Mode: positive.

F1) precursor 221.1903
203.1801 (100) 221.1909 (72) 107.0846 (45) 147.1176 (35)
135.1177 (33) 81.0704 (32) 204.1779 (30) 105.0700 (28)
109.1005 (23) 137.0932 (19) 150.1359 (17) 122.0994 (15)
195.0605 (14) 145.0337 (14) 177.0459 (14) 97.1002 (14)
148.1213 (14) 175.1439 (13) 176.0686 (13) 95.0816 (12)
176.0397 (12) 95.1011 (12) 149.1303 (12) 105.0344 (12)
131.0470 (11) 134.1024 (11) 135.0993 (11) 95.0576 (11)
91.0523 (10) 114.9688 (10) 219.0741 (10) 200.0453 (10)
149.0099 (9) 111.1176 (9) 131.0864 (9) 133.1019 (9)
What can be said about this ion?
Ion formula C15H25O+; adduct and structure open. RT 90 s.
Fragment ions: 221.1909: precursor | 203.1801: C15H23+ (loss of H2O) | 147.1176: C11H15+ (loss of C4H10O) | 135.1177: C10H15+ (loss of C5H10O) | 133.1019: C10H13+ (loss of C5H12O) | 111.1176: C8H15+ (loss of C7H10O) | 109.1005: C8H13+ (loss of C7H12O) | 107.0846: C8H11+ (loss of C7H14O) | 105.0700: C8H9+ (loss of C7H16O) | 97.1002: C7H13+ (loss of C8H12O) | 81.0704: C6H9+ (loss of C9H16O)

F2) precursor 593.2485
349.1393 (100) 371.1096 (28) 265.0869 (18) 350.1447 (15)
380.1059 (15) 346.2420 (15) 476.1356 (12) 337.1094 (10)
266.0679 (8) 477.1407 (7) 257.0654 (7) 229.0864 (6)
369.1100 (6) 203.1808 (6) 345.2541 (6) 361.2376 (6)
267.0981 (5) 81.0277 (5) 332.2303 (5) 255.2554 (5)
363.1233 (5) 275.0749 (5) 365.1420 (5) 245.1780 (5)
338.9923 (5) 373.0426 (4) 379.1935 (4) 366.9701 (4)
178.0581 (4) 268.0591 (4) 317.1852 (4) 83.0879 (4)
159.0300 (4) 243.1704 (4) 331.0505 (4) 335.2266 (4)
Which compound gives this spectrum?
Ion C33H35F2N2O6+; neutral C33H34F2N2O6, RDBE 17; structure open. RT 114 s.
Fragment ions: 477.1407: C30H19F2N2O2+ (loss of C3H16O4) | 476.1356: C26H21FN2O6+• | 371.1096: C21H17F2O4+ | 268.0591: C15H10NO4+ | 203.1808: C12H24FO+

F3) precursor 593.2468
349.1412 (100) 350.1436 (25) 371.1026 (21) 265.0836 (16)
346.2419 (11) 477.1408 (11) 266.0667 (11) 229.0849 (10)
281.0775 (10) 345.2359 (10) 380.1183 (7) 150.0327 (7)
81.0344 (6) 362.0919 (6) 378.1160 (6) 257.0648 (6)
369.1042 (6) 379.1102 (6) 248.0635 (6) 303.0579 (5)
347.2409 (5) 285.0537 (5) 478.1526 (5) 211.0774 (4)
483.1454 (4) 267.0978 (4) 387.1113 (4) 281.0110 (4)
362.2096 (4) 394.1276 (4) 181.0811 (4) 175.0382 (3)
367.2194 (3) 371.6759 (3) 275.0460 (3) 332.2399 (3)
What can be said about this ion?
Ion C33H35F2N2O6+; neutral C33H34F2N2O6, RDBE 17; structure open. RT 146 s.
Fragment ions: 477.1408: C30H19F2N2O2+ (loss of C3H16O4) | 378.1160: C19H18F2NO5+ | 349.1412: C23H19F2O+ | 266.0667: C12H12NO6+ | 265.0836: C9H14FN2O6+ | 229.0849: C14H13O3+

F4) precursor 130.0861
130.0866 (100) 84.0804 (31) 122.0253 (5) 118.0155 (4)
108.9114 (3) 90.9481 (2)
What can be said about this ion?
C6H12NO2+; most likely C6H11NO2 as [M+H]+. No structure assigned. Likely class: Carboxylic acids and derivatives. RT 384 s.
Fragment ions: 130.0866: precursor | 84.0804: C5H10N+ (loss of CH2O2)

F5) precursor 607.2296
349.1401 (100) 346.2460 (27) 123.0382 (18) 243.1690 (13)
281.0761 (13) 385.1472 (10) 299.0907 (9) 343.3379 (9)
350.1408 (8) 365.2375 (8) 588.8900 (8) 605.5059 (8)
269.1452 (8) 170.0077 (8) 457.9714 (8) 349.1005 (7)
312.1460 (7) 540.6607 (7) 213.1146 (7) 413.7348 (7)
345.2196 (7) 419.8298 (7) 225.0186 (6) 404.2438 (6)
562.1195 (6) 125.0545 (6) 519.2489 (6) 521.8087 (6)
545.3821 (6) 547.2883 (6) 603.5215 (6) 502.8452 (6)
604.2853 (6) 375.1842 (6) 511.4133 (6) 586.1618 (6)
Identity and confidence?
Level 4: C33H35FN2O6S | [M+H]+. RT 711 s.
Fragment ions: 365.2375: C24H30FN2+ | 312.1460: C12H26NO6S+ | 269.1452: C17H18FN2+ | 243.1690: C12H23N2O3+ | 125.0545: C3H10FN2S+ | 123.0382: C3H8FN2S+

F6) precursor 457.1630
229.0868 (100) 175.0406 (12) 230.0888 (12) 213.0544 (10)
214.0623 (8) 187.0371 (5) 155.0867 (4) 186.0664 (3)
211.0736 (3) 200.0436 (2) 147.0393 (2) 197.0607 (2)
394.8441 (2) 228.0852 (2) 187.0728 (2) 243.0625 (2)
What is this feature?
C26H26NaO6+ fits the precursor and fragments; [M+Na]+ of C26H26O6. Structure not assigned. RT 900 s.
Fragment ions: 229.0868: C14H13O3+ | 213.0544: C13H9O3+ | 187.0371: C9H8NaO3+

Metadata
MS platform: maXis 4G
Method: maXis 4G LC-MS
Run type: blank
Project: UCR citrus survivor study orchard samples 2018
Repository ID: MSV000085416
